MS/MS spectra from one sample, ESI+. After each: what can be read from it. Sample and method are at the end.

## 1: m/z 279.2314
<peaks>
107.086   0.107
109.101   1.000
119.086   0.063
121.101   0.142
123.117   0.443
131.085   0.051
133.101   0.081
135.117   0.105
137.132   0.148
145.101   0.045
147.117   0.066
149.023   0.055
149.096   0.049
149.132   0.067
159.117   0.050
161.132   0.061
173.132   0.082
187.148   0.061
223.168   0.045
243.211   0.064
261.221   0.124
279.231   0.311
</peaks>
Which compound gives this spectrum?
[M+H]+ of C18H30O2. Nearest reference: FA 18:3; the fit is partial. Double-bond position and branching are not determined. Elutes at 272 s.
Assigned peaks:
  107.086 C8H11+
  109.101 C8H13+
  119.086 C9H11+
  123.117 C9H15+
  131.085 C10H11+
  133.101 C10H13+
  135.117 C10H15+
  137.132 C10H17+
  145.101 C11H13+
  147.117 C11H15+
  149.132 C11H17+
  161.132 C12H17+
  243.211 C18H27+
  261.221 C18H29O+
  279.231 C18H31O2+ precursor

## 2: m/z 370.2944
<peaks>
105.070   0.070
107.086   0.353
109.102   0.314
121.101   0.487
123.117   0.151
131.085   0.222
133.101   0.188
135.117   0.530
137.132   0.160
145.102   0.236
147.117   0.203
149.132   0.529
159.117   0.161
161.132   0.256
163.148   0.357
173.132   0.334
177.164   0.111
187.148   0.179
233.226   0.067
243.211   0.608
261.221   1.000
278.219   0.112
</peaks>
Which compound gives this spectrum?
Level 3: C21H36O4 | [M+NH4]+ | MG 18:3 or isomer. Double-bond position and branching are not determined. Belongs to monoacylglycerol. Elutes at 304 s.
Assigned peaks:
  105.070 C8H9+
  107.086 C8H11+
  109.102 C8H13+
  123.117 C9H15+
  131.085 C10H11+
  133.101 C10H13+
  135.117 C10H15+
  137.132 C10H17+
  145.102 C11H13+
  147.117 C11H15+
  149.132 C11H17+
  159.117 C12H15+
  161.132 C12H17+
  163.148 C12H19+
  173.132 C13H17+
  187.148 C14H19+
  261.221 C18H29O+

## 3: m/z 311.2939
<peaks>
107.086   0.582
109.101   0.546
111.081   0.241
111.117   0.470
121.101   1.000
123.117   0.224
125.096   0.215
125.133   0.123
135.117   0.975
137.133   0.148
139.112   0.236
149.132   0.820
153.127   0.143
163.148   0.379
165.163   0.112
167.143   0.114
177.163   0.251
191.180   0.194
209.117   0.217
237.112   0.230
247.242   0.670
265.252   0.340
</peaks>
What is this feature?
C20H38O2, [M+H]+: FA 18:1 ethyl ester or an isomer (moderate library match). Elutes at 417 s.
Assigned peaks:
  107.086 C8H11+
  109.101 C8H13+
  111.081 C7H11O+
  111.117 C8H15+
  123.117 C9H15+
  125.096 C8H13O+
  125.133 C9H17+
  135.117 C10H15+
  137.133 C10H17+
  139.112 C9H15O+
  149.132 C11H17+
  153.127 C10H17O+
  163.148 C12H19+
  165.163 C12H21+
  167.143 C11H19O+
  247.242 C18H31+
  265.252 C18H33O+

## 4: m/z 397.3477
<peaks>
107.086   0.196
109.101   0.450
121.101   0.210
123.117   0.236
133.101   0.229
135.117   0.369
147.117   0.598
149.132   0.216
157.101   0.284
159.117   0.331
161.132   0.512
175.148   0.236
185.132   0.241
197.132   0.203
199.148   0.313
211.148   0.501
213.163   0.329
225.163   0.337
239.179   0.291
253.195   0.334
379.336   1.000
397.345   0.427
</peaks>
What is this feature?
[M+H]+ of C28H44O. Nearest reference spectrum Ergosterol, CC(C)C(C)C=CC(C)C1CCC2C3=CC=C4CC(O)CCC4(C)C3CCC21C; the fit is partial, so an isomer is as likely. (Steroids and steroid derivatives). Elutes at 448 s.
Assigned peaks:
  107.086 C8H11+
  109.101 C8H13+
  123.117 C9H15+
  133.101 C10H13+
  135.117 C10H15+
  147.117 C11H15+
  149.132 C11H17+
  157.101 C12H13+
  159.117 C12H15+
  161.132 C12H17+
  175.148 C13H19+
  185.132 C14H17+
  197.132 C15H17+
  199.148 C15H19+
  211.148 C16H19+
  213.163 C16H21+
  225.163 C17H21+
  239.179 C18H23+
  253.195 C19H25+
  379.336 C28H43+
  397.345 C28H45O+ precursor

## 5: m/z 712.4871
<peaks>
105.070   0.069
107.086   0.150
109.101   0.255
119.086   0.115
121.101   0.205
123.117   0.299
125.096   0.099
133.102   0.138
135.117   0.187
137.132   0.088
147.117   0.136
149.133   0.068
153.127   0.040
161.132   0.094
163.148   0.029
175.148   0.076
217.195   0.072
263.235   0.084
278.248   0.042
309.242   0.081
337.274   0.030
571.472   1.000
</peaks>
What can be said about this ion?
Fragments are those of a phosphatidylethanolamine. Mass fits PE 34:4, C39H70NO8P, as [M+H]+. Sum composition; the individual chains are not resolved. Elutes at 473 s.
Assigned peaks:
  105.070 C8H9+
  107.086 C8H11+
  109.101 C8H13+
  119.086 C9H11+
  123.117 C9H15+
  125.096 C8H13O+
  133.102 C10H13+
  135.117 C10H15+
  137.132 C10H17+
  147.117 C11H15+
  149.133 C11H17+
  153.127 C10H17O+
  161.132 C12H17+
  175.148 C13H19+
  217.195 C16H25+
  278.248 C18H32NO+
  309.242 C19H33O3+
  571.472 C37H63O4+

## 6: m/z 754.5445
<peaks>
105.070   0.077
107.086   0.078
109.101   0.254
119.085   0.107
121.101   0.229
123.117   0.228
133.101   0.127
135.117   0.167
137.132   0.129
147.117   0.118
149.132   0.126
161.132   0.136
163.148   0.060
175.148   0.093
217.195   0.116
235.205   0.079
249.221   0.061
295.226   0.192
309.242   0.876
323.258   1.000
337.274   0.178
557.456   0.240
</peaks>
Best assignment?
Lipid: MGDG 16:2_17:2 (C42H72O10, [M+NH4]+). Elutes at 481 s.
Assigned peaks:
  105.070 C8H9+
  107.086 C8H11+
  109.101 C8H13+
  119.085 C9H11+
  123.117 C9H15+
  133.101 C10H13+
  135.117 C10H15+
  137.132 C10H17+
  147.117 C11H15+
  149.132 C11H17+
  161.132 C12H17+
  163.148 C12H19+
  175.148 C13H19+
  217.195 C16H25+
  235.205 C16H27O+
  249.221 C17H29O+
  295.226 C18H31O3+
  309.242 C19H33O3+
  323.258 C20H35O3+
  337.274 C21H37O3+
  557.456 C36H61O4+

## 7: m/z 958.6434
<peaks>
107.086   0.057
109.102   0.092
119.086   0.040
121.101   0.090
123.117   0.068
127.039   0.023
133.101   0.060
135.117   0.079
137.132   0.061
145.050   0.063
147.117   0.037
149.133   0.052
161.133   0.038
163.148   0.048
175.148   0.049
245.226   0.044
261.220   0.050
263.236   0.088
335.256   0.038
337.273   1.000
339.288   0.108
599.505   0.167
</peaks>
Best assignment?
DGDG 18:2_18:2, C51H88O15, [M+NH4]+; digalactosyldiacylglycerol by its class-specific fragments. Elutes at 485 s.
Assigned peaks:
  107.086 C8H11+
  109.102 C8H13+
  119.086 C9H11+
  123.117 C9H15+
  133.101 C10H13+
  135.117 C10H15+
  137.132 C10H17+
  145.050 C6H9O4+
  149.133 C11H17+
  163.148 C12H19+
  175.148 C13H19+
  245.226 C18H29+
  261.220 C18H29O+
  263.236 C18H31O+
  337.273 C21H37O3+
  339.288 C21H39O3+
  599.505 C39H67O4+

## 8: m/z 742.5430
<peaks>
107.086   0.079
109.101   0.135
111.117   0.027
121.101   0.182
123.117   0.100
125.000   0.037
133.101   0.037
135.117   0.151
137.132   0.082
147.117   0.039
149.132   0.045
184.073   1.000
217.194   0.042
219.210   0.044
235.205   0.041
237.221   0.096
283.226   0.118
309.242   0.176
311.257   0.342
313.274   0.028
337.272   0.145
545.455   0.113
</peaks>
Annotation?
Level 3: MGDG 32:3 | C41H72O10 | [M+NH4]+. Sum composition; the individual chains are not resolved. Elutes at 486 s.
Assigned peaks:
  107.086 C8H11+
  109.101 C8H13+
  123.117 C9H15+
  135.117 C10H15+
  137.132 C10H17+
  149.132 C11H17+
  217.194 C16H25+
  219.210 C16H27+
  235.205 C16H27O+
  237.221 C16H29O+
  283.226 C17H31O3+
  309.242 C19H33O3+
  311.257 C19H35O3+
  337.272 C21H37O3+
  545.455 C35H61O4+

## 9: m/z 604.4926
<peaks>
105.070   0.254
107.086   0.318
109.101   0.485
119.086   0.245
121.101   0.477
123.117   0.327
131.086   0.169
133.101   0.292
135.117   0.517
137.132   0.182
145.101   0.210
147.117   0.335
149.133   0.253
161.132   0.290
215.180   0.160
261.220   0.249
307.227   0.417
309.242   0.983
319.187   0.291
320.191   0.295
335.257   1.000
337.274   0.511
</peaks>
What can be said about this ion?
[M+NH4]+ of DG 34:5, C37H62O5 (rule-based lipid annotation). Elutes at 506 s.
Assigned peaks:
  105.070 C8H9+
  107.086 C8H11+
  109.101 C8H13+
  119.086 C9H11+
  123.117 C9H15+
  131.086 C10H11+
  133.101 C10H13+
  135.117 C10H15+
  137.132 C10H17+
  145.101 C11H13+
  147.117 C11H15+
  149.133 C11H17+
  161.132 C12H17+
  215.180 C16H23+
  261.220 C18H29O+
  307.227 C19H31O3+
  309.242 C19H33O3+
  335.257 C21H35O3+
  337.274 C21H37O3+

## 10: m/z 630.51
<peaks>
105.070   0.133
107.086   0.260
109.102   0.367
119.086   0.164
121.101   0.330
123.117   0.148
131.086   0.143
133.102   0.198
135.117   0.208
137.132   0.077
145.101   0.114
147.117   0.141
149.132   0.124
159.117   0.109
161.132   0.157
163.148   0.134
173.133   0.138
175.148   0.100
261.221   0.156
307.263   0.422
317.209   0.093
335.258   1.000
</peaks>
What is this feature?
[M+NH4]+ of DG 18:3_18:3, C39H64O5 (rule-based lipid annotation). Double-bond positions are not determined. Elutes at 509 s.
Assigned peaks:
  105.070 C8H9+
  107.086 C8H11+
  109.102 C8H13+
  119.086 C9H11+
  123.117 C9H15+
  131.086 C10H11+
  133.102 C10H13+
  135.117 C10H15+
  137.132 C10H17+
  145.101 C11H13+
  147.117 C11H15+
  149.132 C11H17+
  159.117 C12H15+
  161.132 C12H17+
  163.148 C12H19+
  173.133 C13H17+
  175.148 C13H19+
  261.221 C18H29O+
  307.263 C20H35O2+
  335.258 C21H35O3+

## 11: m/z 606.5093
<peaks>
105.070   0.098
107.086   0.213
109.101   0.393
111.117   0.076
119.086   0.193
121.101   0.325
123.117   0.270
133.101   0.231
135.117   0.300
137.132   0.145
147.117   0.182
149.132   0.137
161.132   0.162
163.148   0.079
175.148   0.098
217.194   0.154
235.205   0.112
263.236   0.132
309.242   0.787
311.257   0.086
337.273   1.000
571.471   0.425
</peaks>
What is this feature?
diacylglycerol; DG 16:2_18:2; C37H64O5; [M+NH4]+. Chain lengths come from the fragments; sn-positions and double-bond positions are open. Elutes at 515 s.
Assigned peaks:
  105.070 C8H9+
  107.086 C8H11+
  109.101 C8H13+
  111.117 C8H15+
  119.086 C9H11+
  123.117 C9H15+
  133.101 C10H13+
  135.117 C10H15+
  137.132 C10H17+
  147.117 C11H15+
  149.132 C11H17+
  161.132 C12H17+
  163.148 C12H19+
  175.148 C13H19+
  217.194 C16H25+
  235.205 C16H27O+
  263.236 C18H31O+
  309.242 C19H33O3+
  311.257 C19H35O3+
  337.273 C21H37O3+
  571.471 C37H63O4+

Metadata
Organisms in the study include: Homo sapiens, Felis catus
MS platform: qExactive
Preparation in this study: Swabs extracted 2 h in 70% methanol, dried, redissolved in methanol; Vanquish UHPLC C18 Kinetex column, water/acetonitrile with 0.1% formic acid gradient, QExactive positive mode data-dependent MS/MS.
Extract: 70% methanol swab extract
Method: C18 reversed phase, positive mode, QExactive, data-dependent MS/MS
Dataset: Fermentation Festival Samples GNPS
